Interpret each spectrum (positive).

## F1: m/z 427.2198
213.092 8 C14H13O2+
218.098 7 C16H12N+
219.106 7
222.840 6
238.109 7 C12H16NO4+
241.088 100 C15H13O3+
242.091 18
243.089 9
255.102 18 C16H15O3+
282.115 25 C17H16NO3+
283.099 22 C17H15O4+
284.099 7
340.153 11 C20H22NO4+ (C4H9NO lost)
341.161 12
ID: Ion C24H31N2O5+, likely [M+H]+ of C24H30N2O5; structure open. Class: Coumarins and derivatives. Confidence 0.92. RT 3.7 min.
Chance of each structure for C24H30N2O5 [M+H]+: Cc1oc2cc3oc(=O)c(CCC(=O)NCCCN4CCOCC4)c(C)c3cc2c1C 0.12 | Cc1coc2c(C)c3oc(=O)c(CCC(=O)NCCCN4CCOCC4)c(C)c3cc12 0.08 | none of these 0.80

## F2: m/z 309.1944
108.081 6 C7H10N+
110.097 9 C7H12N+
117.067 6
120.081 6 C8H10N+
138.093 14 C8H12NO+
143.074 7
144.081 47 C10H10N+
146.097 12 C10H12N+
157.089 6
158.097 40 C11H12N+
182.096 9 C13H12N+
194.098 7 C14H12N+
263.155 7 C18H19N2+ (C2H6O lost)
309.198 100 C20H25N2O+ (precursor)
ID: Neutral formula C20H24N2O ([M+H]+); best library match Tetraphyllicine, SMILES CC=C1CN2C3CC45c6ccccc6N(C)C4C2CC1C3C5O. Compound class: Ajmaline-sarpagine alkaloids. RT 3.6 min.

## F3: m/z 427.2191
150.902 12
152.193 10
195.069 10
213.102 11 C13H13N2O+
236.094 11 C12H14NO4+
241.087 100 C15H13O3+
242.089 17
246.995 10
255.105 26 C16H15O3+
282.116 12 C17H16NO3+
283.098 49 C17H15O4+
340.156 42 C20H22NO4+ (C4H9NO lost)
341.159 14
342.168 12 C20H24NO4+ (C4H7NO lost)
ID: Ion C24H31N2O5+, likely [M+H]+ of C24H30N2O5; structure open. Class: Coumarins and derivatives. Confidence 0.95. RT 3.6 min.
Chance of each structure for C24H30N2O5 [M+H]+: Cc1oc2cc3oc(=O)c(CCC(=O)NCCCN4CCOCC4)c(C)c3cc2c1C 0.12 | Cc1coc2c(C)c3oc(=O)c(CCC(=O)NCCCN4CCOCC4)c(C)c3cc12 0.08 | none of these 0.80

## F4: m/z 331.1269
96.082 22 C6H10N+
117.034 14 C8H5O+
125.084 15
127.087 35 C6H11N2O+ (piece *N1CCC(C(N)=O)CC1)
141.104 13 C7H13N2O+
145.029 23 C9H5O2+ (piece *c1ccc2ccc(=O)oc2c1)
147.046 22 C9H7O2+ (piece *c1ccc2ccc(=O)oc2c1)
173.037 17 C9H5N2O2+
175.039 100 C10H7O3+ (piece *COc1ccc2ccc(=O)oc2c1)
244.067 13
258.114 41 C15H16NO3+ (C2H3NO2 lost)
259.113 17
286.110 66 C16H16NO4+ (CH3NO lost)
287.116 13
ID: [M+H]+ of C17H18N2O5; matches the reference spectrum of NC(=O)C1CCN(C(=O)COc2ccc3ccc(=O)oc3c2)CC1. (Phenylpropanoids and polyketides / Coumarins and derivatives). RT 3.5 min.

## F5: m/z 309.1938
138.091 16 C8H12NO+
143.075 12
144.082 42 C10H10N+
146.099 10
158.097 40 C11H12N+
159.101 12
169.088 12
170.101 12
172.112 11 C12H14N+
181.092 17
196.115 14 C14H14N+
197.115 10
210.129 11 C15H16N+ (C5H9NO lost)
309.198 100 C20H25N2O+ (precursor)
ID: Ion formula C20H25N2O+; adduct and structure open. Confidence 0.97. RT 3.5 min.

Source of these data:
Instrument: maXis
Study design: Spectral library of NIH Natural Product Library compounds, each acquired as a single pure compound at 10 µM in methanol by LC-MS/MS. There is no biological comparison; the runs serve as reference spectra.
Sample metadata: run type: standard; method: Bruker maXis qTOF, positive ESI, C18 reversed phase LC-MS/MS; material: natural product library compound MLS000876987
Data set: NIH Natural Products Library
